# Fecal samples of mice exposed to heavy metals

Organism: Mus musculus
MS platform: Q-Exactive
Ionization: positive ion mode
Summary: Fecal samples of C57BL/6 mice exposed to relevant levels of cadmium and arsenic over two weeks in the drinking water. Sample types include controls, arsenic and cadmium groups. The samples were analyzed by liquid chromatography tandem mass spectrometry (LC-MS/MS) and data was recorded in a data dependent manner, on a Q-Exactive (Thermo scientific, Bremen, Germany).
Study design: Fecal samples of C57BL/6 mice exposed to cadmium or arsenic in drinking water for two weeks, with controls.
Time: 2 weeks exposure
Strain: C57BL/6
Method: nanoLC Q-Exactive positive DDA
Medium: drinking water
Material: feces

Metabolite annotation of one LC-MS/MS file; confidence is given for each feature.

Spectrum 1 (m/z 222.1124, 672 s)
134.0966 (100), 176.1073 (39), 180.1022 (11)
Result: C12H16NO3+; most likely C12H15NO3 as [M+H]+. No structure assigned. Class: Carboxylic acids and derivatives.
Assigned peaks: 134.0966 C9H12N+ (loss of C3H4O3); 176.1073 C11H14NO+ (loss of CH2O2); 180.1022 C10H14NO2+ (loss of C2H2O)
Chance of each structure for C12H15NO3 [M+H]+: 2-acetamido-3-(4-methylphenyl)propanoic acid, CC(=O)NC(Cc1ccc(C)cc1)C(=O)O (0.13); none of these (0.87)

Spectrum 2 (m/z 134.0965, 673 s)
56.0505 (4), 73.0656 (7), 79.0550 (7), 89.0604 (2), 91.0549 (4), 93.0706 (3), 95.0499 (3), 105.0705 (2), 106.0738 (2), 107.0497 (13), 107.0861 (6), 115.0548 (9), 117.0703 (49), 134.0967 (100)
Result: Composition C9H12N+; not identified further.
Assigned peaks: 56.0505 C3H6N+ (loss of C6H6); 79.0550 C6H7+ (loss of C3H5N); 91.0549 C7H7+ (loss of C2H5N); 93.0706 C7H9+ (loss of C2H3N); 107.0861 C8H11+ (loss of HCN); 117.0703 C9H9+ (loss of NH3); 134.0967 C9H12N+ (precursor)

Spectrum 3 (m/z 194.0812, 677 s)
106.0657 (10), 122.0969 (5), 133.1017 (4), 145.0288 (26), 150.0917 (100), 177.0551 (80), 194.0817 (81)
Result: Composition C10H12NO3+; not identified further.
Assigned peaks: 106.0657 C7H8N+ (loss of C3H4O3); 122.0969 C8H12N+ (loss of C2O3); 145.0288 C9H5O2+ (loss of CH7NO); 150.0917 C9H12NO+ (loss of CO2); 177.0551 C10H9O3+ (loss of NH3); 194.0817 C10H12NO3+ (precursor)

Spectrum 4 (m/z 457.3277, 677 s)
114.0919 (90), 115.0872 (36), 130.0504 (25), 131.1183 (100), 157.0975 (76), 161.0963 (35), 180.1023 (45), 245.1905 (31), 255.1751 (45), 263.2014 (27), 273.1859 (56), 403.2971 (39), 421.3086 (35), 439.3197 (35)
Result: C24H45N2O6+; most likely C24H44N2O6 as [M+H]+. No structure assigned.
Assigned peaks: 114.0919 C6H12NO+; 115.0872 C5H11N2O+; 130.0504 C5H8NO3+; 131.1183 C6H15N2O+; 157.0975 C7H13N2O2+; 161.0963 C11H13O+; 180.1023 C10H14NO2+; 245.1905 C17H25O+; 263.2014 C17H27O2+; 403.2971 C24H39N2O3+ (loss of 3 H2O); 421.3086 C24H41N2O4+ (loss of 2 H2O); 439.3197 C24H43N2O5+ (loss of H2O)

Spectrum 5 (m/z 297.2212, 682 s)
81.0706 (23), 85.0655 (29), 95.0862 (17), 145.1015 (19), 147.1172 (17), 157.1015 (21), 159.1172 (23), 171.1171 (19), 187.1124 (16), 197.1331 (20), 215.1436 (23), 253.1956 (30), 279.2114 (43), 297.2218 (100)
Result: Composition C21H29O+; not identified further. Class: Steroids and steroid derivatives.
Assigned peaks: 81.0706 C6H9+; 85.0655 C5H9O+; 95.0862 C7H11+; 145.1015 C11H13+; 147.1172 C11H15+; 157.1015 C12H13+; 159.1172 C12H15+; 171.1171 C13H15+; 187.1124 C13H15O+; 197.1331 C15H17+; 215.1436 C15H19O+ (loss of C6H10); 253.1956 C19H25+ (loss of C2H4O); 279.2114 C21H27+ (loss of H2O); 297.2218 C21H29O+ (precursor)

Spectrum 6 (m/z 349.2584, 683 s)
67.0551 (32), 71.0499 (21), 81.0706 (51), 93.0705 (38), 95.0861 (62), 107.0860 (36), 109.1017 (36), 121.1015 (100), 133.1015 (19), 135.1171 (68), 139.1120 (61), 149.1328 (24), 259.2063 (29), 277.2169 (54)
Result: Level 3: related to FA 18:1;O2, with +H2O2 (+34.0055 Da). (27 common, 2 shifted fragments) So [M+H]+ of C18H36O6. The link is tentative.
Assigned peaks: 67.0551 C5H7+; 71.0499 C4H7O+; 81.0706 C6H9+; 93.0705 C7H9+; 95.0861 C7H11+; 107.0860 C8H11+; 109.1017 C8H13+; 121.1015 C9H13+; 135.1171 C10H15+; 139.1120 C9H15O+; 149.1328 C11H17+

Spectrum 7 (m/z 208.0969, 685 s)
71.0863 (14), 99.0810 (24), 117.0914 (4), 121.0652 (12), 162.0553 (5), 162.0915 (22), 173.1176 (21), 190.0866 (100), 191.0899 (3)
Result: C11H14NO3+; most likely C11H13NO3 as [M+H]+. No structure assigned.
Assigned peaks: 71.0863 C5H11+; 99.0810 C6H11O+; 121.0652 C8H9O+ (loss of C3H5NO2); 162.0553 C9H8NO2+ (loss of C2H6O); 162.0915 C10H12NO+ (loss of CH2O2); 190.0866 C11H12NO2+ (loss of H2O)

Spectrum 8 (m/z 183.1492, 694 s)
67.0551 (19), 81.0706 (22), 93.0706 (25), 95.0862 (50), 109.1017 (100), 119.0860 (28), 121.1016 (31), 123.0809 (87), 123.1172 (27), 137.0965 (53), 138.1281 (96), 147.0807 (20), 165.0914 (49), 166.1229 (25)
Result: Composition C10H19N2O+; not identified further.
Assigned peaks: 67.0551 C5H7+; 81.0706 C6H9+; 93.0706 C7H9+ (loss of C3H10N2O); 95.0862 C7H11+ (loss of C3H8N2O); 109.1017 C8H13+ (loss of C2H6N2O); 119.0860 C9H11+ (loss of CH8N2O); 121.1016 C9H13+ (loss of CH6N2O); 123.0809 C8H11O+ (loss of C2H8N2); 123.1172 C9H15+ (loss of CH4N2O); 137.0965 C9H13O+ (loss of CH6N2); 138.1281 C9H16N+ (loss of CH3NO); 166.1229 C10H16NO+ (loss of NH3)

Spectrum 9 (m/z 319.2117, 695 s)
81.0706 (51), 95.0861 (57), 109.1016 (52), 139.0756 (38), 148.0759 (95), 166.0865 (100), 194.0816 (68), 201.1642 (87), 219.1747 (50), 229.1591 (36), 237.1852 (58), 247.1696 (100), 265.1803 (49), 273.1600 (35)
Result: C16H31O6+; most likely C16H30O6 as [M+H]+. No structure assigned.
Assigned peaks: 81.0706 C6H9+; 95.0861 C7H11+; 109.1016 C8H13+; 139.0756 C8H11O2+; 201.1642 C15H21+; 219.1747 C15H23O+; 229.1591 C16H21O+ (loss of H10O5); 237.1852 C15H25O2+ (loss of CH6O4); 247.1696 C16H23O2+ (loss of H8O4); 265.1803 C16H25O3+ (loss of 3 H2O)
Chance of each structure for C16H30O6 [M+H]+: 7,8-dihydroxyhexadecanedioic acid, O=C(O)CCCCCCCC(O)C(O)CCCCCC(=O)O (0.28); none of these (0.72)

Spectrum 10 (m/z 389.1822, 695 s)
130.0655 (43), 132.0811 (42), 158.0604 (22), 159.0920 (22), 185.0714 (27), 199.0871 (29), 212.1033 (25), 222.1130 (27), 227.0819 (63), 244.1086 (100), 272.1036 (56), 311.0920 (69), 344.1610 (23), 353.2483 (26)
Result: C19H25N4O5+; most likely C19H24N4O5 as [M+H]+. No structure assigned. Class: Carboxylic acids and derivatives.
Assigned peaks: 130.0655 C9H8N+; 132.0811 C9H10N+; 158.0604 C10H8NO+; 159.0920 C10H11N2+; 185.0714 C11H9N2O+; 199.0871 C12H11N2O+; 212.1033 C9H14N3O3+; 222.1130 C12H16NO3+; 227.0819 C13H11N2O2+; 244.1086 C13H14N3O2+; 272.1036 C14H14N3O3+; 311.0920 C16H13N3O4+•; 344.1610 C18H22N3O4+ (loss of CH3NO)
Chance of each structure for C19H24N4O5 [M+H]+: CC(C)C(NC(=O)C(Cc1c[nH]c2ccccc12)NC(=O)CNC=O)C(=O)O (in silico) (0.08); CC(C)C(NC(=O)C(Cc1c[nH]c2ccccc12)NC(=O)CC(N)=O)C(=O)O (in silico) (0.03); none of these (0.89)

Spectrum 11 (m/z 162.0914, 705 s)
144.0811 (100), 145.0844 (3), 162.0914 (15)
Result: C10H12NO+; most likely C10H11NO as [M+H]+. No structure assigned. Class: Indoles and derivatives.
Assigned peaks: 144.0811 C10H10N+ (loss of H2O); 162.0914 C10H12NO+ (precursor)
Chance of each structure for C10H11NO [M+H]+: Indole-3-ethanol, OCCc1c[nH]c2ccccc12 (0.32); 2-(2H-isoindol-5-yl)ethanol, OCCc1ccc2c[nH]cc2c1 (0.03); none of these (0.65)

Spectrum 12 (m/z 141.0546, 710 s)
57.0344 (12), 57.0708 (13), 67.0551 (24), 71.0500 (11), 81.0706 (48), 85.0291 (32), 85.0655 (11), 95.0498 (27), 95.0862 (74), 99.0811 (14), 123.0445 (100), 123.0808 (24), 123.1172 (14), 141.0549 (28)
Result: Composition C7H9O3+; not identified further.
Assigned peaks: 57.0344 C3H5O+ (loss of C4H4O2); 57.0708 C4H9+ (loss of C3O3); 67.0551 C5H7+ (loss of C2H2O3); 71.0500 C4H7O+ (loss of C3H2O2); 85.0291 C4H5O2+ (loss of C3H4O); 85.0655 C5H9O+ (loss of C2O2); 95.0498 C6H7O+ (loss of CH2O2); 123.0445 C7H7O2+ (loss of H2O); 141.0549 C7H9O3+ (precursor)

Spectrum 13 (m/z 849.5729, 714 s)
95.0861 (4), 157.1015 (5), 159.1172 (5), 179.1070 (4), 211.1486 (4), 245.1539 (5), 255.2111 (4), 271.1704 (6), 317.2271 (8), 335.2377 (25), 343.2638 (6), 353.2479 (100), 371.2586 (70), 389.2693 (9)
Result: Composition C48H81O12+; not identified further. Class: Steroids and steroid derivatives.
Assigned peaks: 157.1015 C12H13+; 159.1172 C12H15+; 179.1070 C11H15O2+; 245.1539 C16H21O2+; 271.1704 C18H23O2+; 317.2271 C24H29+; 335.2377 C24H31O+; 343.2638 C23H35O2+; 353.2479 C24H33O2+; 371.2586 C24H35O3+; 389.2693 C24H37O4+
Chance of each structure for C24H40O6 [2M+H]+: CC(CCC(=O)O)C1CCC2C3C(O)C(O)C4CC(O)CCC4(C)C3CC(O)C12C (0.30); 1beta-Hydroxycholic acid, CC(CCC(=O)O)C1CCC2C3C(O)CC4CC(O)CC(O)C4(C)C3CC(O)C12C (0.07); 2b-Hydroxycholate, CC(CCC(=O)O)C1CCC2C3C(O)CC4CC(O)C(O)CC4(C)C3CC(O)C12C (0.06); CC(CCC(=O)O)C1CCC2C3C(O)CC4(O)CC(O)CCC4(C)C3CC(O)C12C (0.04); none of these (0.53)

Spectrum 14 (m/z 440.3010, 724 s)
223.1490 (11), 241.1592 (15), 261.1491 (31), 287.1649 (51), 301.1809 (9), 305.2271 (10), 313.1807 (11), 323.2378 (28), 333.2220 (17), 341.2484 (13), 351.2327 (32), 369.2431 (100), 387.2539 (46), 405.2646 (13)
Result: C24H42NO6+; most likely C24H38O6 as [M+NH4]+. No structure assigned. Class: Steroids and steroid derivatives.
Assigned peaks: 223.1490 C17H19+; 241.1592 C17H21O+; 305.2271 C23H29+; 323.2378 C23H31O+; 341.2484 C23H33O2+ (loss of CH9NO4); 351.2327 C24H31O2+ (loss of H11NO4); 369.2431 C24H33O3+ (loss of H9NO3); 387.2539 C24H35O4+ (loss of 2 H2O + NH3); 405.2646 C24H37O5+ (loss of H2O + NH3)
Chance of each structure for C24H38O6 [M+NH4]+: CC(CCC(=O)O)C1CCC2C3C(O)CC4CC(O)CCC4(C)C3C(=O)C(O)C12C (0.15); CC(CCC(=O)O)C1CCC2C3C(=O)C(O)C4CC(O)CCC4(C)C3CC(O)C12C (0.11); CC(CCC(=O)O)C1CCC2C3C(O)CC4CC(O)CCC4(C)C3(O)CC(=O)C12C (0.04); none of these (0.70)

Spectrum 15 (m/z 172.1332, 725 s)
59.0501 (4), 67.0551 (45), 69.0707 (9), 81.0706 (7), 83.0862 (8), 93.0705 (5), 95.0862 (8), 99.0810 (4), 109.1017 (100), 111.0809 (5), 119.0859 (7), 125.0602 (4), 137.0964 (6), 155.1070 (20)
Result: Composition C9H18NO2+; not identified further.
Assigned peaks: 59.0501 C3H7O+; 67.0551 C5H7+; 69.0707 C5H9+; 81.0706 C6H9+ (loss of C3H9NO2); 83.0862 C6H11+ (loss of C3H7NO2); 93.0705 C7H9+ (loss of C2H9NO2); 95.0862 C7H11+ (loss of C2H7NO2); 109.1017 C8H13+ (loss of CH5NO2); 111.0809 C7H11O+ (loss of C2H7NO); 119.0859 C9H11+ (loss of 2 H2O + NH3); 137.0964 C9H13O+ (loss of H2O + NH3); 155.1070 C9H15O2+ (loss of NH3)

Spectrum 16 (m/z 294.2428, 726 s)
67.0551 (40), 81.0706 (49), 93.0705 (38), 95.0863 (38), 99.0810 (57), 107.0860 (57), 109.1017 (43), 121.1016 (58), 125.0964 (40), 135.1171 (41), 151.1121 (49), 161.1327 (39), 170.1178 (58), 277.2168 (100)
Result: Composition C18H32NO2+; not identified further.
Assigned peaks: 67.0551 C5H7+; 81.0706 C6H9+; 93.0705 C7H9+; 95.0863 C7H11+; 99.0810 C6H11O+; 107.0860 C8H11+; 109.1017 C8H13+; 121.1016 C9H13+; 125.0964 C8H13O+; 135.1171 C10H15+; 151.1121 C10H15O+; 161.1327 C12H17+; 170.1178 C9H16NO2+; 277.2168 C18H29O2+ (loss of NH3)

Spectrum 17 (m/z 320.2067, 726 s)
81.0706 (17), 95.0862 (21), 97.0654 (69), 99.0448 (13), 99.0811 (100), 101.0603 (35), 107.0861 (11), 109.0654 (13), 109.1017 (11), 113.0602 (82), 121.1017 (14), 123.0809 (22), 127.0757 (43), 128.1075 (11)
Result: C15H30NO6+; most likely C15H26O6 as [M+NH4]+. No structure assigned.
Assigned peaks: 81.0706 C6H9+; 95.0862 C7H11+; 97.0654 C6H9O+; 99.0448 C5H7O2+; 99.0811 C6H11O+; 101.0603 C5H9O2+; 107.0861 C8H11+; 109.0654 C7H9O+; 109.1017 C8H13+; 113.0602 C6H9O2+; 121.1017 C9H13+; 123.0809 C8H11O+; 127.0757 C7H11O2+
Chance of each structure for C15H26O6 [M+NH4]+: CC1(C)OCC(C2OC(C)(C)OC2C2COC(C)(C)O2)O1 (0.16); none of these (0.84)

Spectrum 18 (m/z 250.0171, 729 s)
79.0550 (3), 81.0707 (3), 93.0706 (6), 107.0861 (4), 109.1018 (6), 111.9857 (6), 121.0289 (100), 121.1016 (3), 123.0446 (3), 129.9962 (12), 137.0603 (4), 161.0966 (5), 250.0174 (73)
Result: C11H8NO4S+; most likely C11H7NO4S as [M+H]+. No structure assigned.
Assigned peaks: 111.9857 C4H2NOS+; 121.0289 C7H5O2+; 129.9962 C4H4NO2S+; 250.0174 C11H8NO4S+ (precursor)
Chance of each structure for C11H7NO4S [M+H]+: O=C(O)c1csc(C(=O)c2ccc(O)cc2)n1 (in silico) (0.08); O=C(O)c1csc(C(=O)c2ccccc2O)n1 (in silico) (0.04); none of these (0.88)

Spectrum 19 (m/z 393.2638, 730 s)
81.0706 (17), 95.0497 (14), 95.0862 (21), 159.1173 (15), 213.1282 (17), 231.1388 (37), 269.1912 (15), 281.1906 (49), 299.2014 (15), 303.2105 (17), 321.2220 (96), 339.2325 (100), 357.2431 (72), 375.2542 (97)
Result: C23H37O5+; most likely C23H36O5 as [M+H]+. No structure assigned.
Assigned peaks: 81.0706 C6H9+; 95.0497 C6H7O+; 95.0862 C7H11+; 159.1173 C12H15+; 213.1282 C15H17O+; 231.1388 C15H19O2+; 281.1906 C20H25O+; 299.2014 C20H27O2+ (loss of C3H10O3); 303.2105 C23H27+ (loss of H10O5); 321.2220 C23H29O+ (loss of H8O4); 339.2325 C23H31O2+ (loss of 3 H2O); 357.2431 C23H33O3+ (loss of 2 H2O); 375.2542 C23H35O4+ (loss of H2O)
Chance of each structure for C23H36O5 [M+H]+: CC(CC(=O)O)C1CCC2C3C(=O)CC4CC(O)CCC4(C)C3CC(O)C12C (0.17); 20,22-dihydrodigoxigenin, CC12CCC(O)CC1CCC1C2CC(O)C2(C)C(C3COC(=O)C3)CCC12O (0.12); none of these (0.71)

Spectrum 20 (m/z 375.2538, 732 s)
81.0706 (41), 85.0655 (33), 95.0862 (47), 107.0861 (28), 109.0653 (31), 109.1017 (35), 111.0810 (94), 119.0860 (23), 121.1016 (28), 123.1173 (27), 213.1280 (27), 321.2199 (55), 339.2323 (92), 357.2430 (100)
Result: Composition C23H35O4+; not identified further. May be an in-source fragment of 19.
Assigned peaks: 81.0706 C6H9+; 85.0655 C5H9O+; 95.0862 C7H11+; 107.0861 C8H11+; 109.0653 C7H9O+; 109.1017 C8H13+; 111.0810 C7H11O+; 119.0860 C9H11+; 121.1016 C9H13+; 123.1173 C9H15+; 213.1280 C15H17O+; 339.2323 C23H31O2+ (loss of 2 H2O); 357.2430 C23H33O3+ (loss of H2O)

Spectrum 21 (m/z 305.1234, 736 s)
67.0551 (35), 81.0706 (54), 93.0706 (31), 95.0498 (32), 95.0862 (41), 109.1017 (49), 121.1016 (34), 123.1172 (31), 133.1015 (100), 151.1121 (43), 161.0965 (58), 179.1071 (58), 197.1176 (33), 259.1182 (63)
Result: Composition C13H21O8+; not identified further.
Assigned peaks: 67.0551 C5H7+; 81.0706 C6H9+; 93.0706 C7H9+; 95.0498 C6H7O+; 95.0862 C7H11+; 109.1017 C8H13+; 121.1016 C9H13+; 123.1172 C9H15+; 133.1015 C10H13+; 151.1121 C10H15O+; 161.0965 C11H13O+; 179.1071 C11H15O2+; 197.1176 C11H17O3+; 259.1182 C12H19O6+ (loss of CH2O2)

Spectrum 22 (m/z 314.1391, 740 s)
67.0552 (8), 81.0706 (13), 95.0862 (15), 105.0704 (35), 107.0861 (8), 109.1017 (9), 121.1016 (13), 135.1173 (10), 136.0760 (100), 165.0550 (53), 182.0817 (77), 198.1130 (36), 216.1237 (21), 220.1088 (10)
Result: C18H20NO4+; most likely C18H19NO4 as [M+H]+. No structure assigned. Class: Carboxylic acids and derivatives.
Assigned peaks: 67.0552 C5H7+; 81.0706 C6H9+; 95.0862 C7H11+; 105.0704 C8H9+; 107.0861 C8H11+; 109.1017 C8H13+; 121.1016 C9H13+; 135.1173 C10H15+; 136.0760 C8H10NO+; 165.0550 C9H9O3+; 182.0817 C9H12NO3+; 198.1130 C10H16NO3+

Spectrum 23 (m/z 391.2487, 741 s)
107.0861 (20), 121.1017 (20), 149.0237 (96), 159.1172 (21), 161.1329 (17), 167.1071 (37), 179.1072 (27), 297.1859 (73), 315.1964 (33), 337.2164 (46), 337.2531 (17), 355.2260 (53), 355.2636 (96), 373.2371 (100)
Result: Composition C23H35O5+; not identified further. Class: Steroids and steroid derivatives.
Assigned peaks: 107.0861 C8H11+; 121.1017 C9H13+; 149.0237 C8H5O3+; 159.1172 C12H15+; 161.1329 C12H17+; 167.1071 C10H15O2+; 179.1072 C11H15O2+; 297.1859 C20H25O2+ (loss of C3H10O3); 315.1964 C20H27O3+ (loss of C3H8O2); 337.2164 C23H29O2+ (loss of 3 H2O); 373.2371 C23H33O4+ (loss of H2O)

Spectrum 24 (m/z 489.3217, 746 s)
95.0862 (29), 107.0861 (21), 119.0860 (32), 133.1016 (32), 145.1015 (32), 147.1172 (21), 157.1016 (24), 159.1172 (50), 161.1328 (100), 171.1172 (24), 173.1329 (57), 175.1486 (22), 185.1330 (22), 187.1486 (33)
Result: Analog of Bridgesigenin A (CC1(CO)CC2C3=CCC4C5(C)CCC(O)C(C)(C)C5CCC4(C)C3(C)C3CC2(CC1O)C(=O)O3); mass difference +1.9793, +O -CH2. (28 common, 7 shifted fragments) So [M+H]+ of C29H44O6. Treat the relationship as a lead only.
Assigned peaks: 107.0861 C8H11+; 119.0860 C9H11+; 133.1016 C10H13+; 145.1015 C11H13+; 147.1172 C11H15+; 157.1016 C12H13+; 159.1172 C12H15+; 161.1328 C12H17+; 171.1172 C13H15+; 173.1329 C13H17+; 175.1486 C13H19+; 185.1330 C14H17+; 187.1486 C14H19+

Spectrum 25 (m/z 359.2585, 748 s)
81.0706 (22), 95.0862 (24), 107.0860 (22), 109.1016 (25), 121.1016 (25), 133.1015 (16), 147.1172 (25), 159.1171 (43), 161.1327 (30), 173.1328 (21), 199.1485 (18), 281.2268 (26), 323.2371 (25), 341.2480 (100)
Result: Level 3: related to the [M+H-2H2O]+ ion of Muricholic acid, CC(CCC(=O)O)C1CCC2C3C(O)C(O)C4CC(O)CCC4(C)C3CCC12C, with -CH2 (-14.0157 Da). 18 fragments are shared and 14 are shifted. Ion formula C23H35O3+. The scaffold is a hypothesis.
Assigned peaks: 81.0706 C6H9+; 95.0862 C7H11+; 107.0860 C8H11+; 109.1016 C8H13+; 121.1016 C9H13+; 133.1015 C10H13+; 147.1172 C11H15+; 159.1171 C12H15+; 161.1327 C12H17+; 173.1328 C13H17+; 199.1485 C15H19+; 323.2371 C23H31O+ (loss of 2 H2O); 341.2480 C23H33O2+ (loss of H2O)

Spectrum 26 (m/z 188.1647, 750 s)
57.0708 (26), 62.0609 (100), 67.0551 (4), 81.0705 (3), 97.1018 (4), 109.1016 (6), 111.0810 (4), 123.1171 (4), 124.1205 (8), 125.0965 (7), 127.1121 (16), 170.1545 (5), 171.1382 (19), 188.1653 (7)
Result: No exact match. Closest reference: N-lauroylethanolamine, CCCCCCCCCCCC(=O)NCCO ([M+H]+ 244.2271), shifted by -56.0626 (-C4H8). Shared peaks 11, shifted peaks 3. Likely C10H21NO2, observed as [M+H]+. The formula is firmer than the structure.
Assigned peaks: 57.0708 C4H9+; 62.0609 C2H8NO+; 67.0551 C5H7+; 81.0705 C6H9+; 97.1018 C7H13+ (loss of C3H9NO2); 109.1016 C8H13+ (loss of C2H9NO2); 123.1171 C9H15+ (loss of CH7NO2); 127.1121 C8H15O+ (loss of C2H7NO); 170.1545 C10H20NO+ (loss of H2O); 171.1382 C10H19O2+ (loss of NH3); 188.1653 C10H22NO2+ (precursor)

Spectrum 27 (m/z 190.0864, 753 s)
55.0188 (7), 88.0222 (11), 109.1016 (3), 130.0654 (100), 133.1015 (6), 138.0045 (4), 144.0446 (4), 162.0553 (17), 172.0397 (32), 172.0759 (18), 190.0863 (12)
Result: C11H12NO2+; most likely C11H11NO2 as [M+H]+. No structure assigned. Class: Indoles and derivatives.
Assigned peaks: 55.0188 C3H3O+; 130.0654 C9H8N+ (loss of C2H4O2); 162.0553 C9H8NO2+ (loss of C2H4); 172.0759 C11H10NO+ (loss of H2O); 190.0863 C11H12NO2+ (precursor)
Chance of each structure for C11H11NO2 [M+H]+: Indole-3-propionic acid, O=C(O)CCc1c[nH]c2ccccc12 (0.35); none of these (0.65)

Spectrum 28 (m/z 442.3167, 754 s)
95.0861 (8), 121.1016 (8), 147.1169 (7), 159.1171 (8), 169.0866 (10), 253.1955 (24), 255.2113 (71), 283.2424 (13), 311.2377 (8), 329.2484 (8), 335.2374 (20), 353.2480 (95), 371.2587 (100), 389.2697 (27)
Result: C24H44NO6+; most likely C24H40O6 as [M+NH4]+. No structure assigned. Class: Steroids and steroid derivatives.
Assigned peaks: 95.0861 C7H11+; 121.1016 C9H13+; 147.1169 C11H15+; 159.1171 C12H15+; 169.0866 C9H13O3+; 283.2424 C21H31+; 311.2377 C22H31O+; 329.2484 C22H33O2+; 353.2480 C24H33O2+ (loss of H11NO4); 371.2587 C24H35O3+ (loss of H9NO3); 389.2697 C24H37O4+ (loss of 2 H2O + NH3)

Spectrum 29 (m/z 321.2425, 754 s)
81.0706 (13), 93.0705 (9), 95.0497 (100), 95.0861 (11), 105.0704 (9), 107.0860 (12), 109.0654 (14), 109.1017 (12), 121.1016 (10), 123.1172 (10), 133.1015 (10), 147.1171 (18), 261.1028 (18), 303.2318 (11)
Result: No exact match. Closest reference: FA 18:3 methyl ester ([M+H]+ 293.2475), shifted by +27.9949 (+CO). (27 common, 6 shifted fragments) Ion C20H33O3+, neutral C20H32O3. The formula is firmer than the structure.
Assigned peaks: 81.0706 C6H9+; 93.0705 C7H9+; 95.0497 C6H7O+; 95.0861 C7H11+; 105.0704 C8H9+; 107.0860 C8H11+; 109.0654 C7H9O+; 109.1017 C8H13+; 121.1016 C9H13+; 123.1172 C9H15+; 133.1015 C10H13+; 147.1171 C11H15+

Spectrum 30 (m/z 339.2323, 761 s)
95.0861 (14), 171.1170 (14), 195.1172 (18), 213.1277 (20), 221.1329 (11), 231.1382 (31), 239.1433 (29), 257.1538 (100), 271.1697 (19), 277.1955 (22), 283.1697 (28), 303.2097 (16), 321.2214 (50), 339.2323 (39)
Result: Composition C23H31O2+; not identified further.
Assigned peaks: 95.0861 C7H11+; 171.1170 C13H15+; 195.1172 C15H15+; 213.1277 C15H17O+; 221.1329 C17H17+; 231.1382 C15H19O2+; 239.1433 C17H19O+; 257.1538 C17H21O2+ (loss of C6H10); 271.1697 C18H23O2+ (loss of C5H8); 277.1955 C21H25+ (loss of C2H6O2); 283.1697 C19H23O2+ (loss of C4H8); 321.2214 C23H29O+ (loss of H2O); 339.2323 C23H31O2+ (precursor)
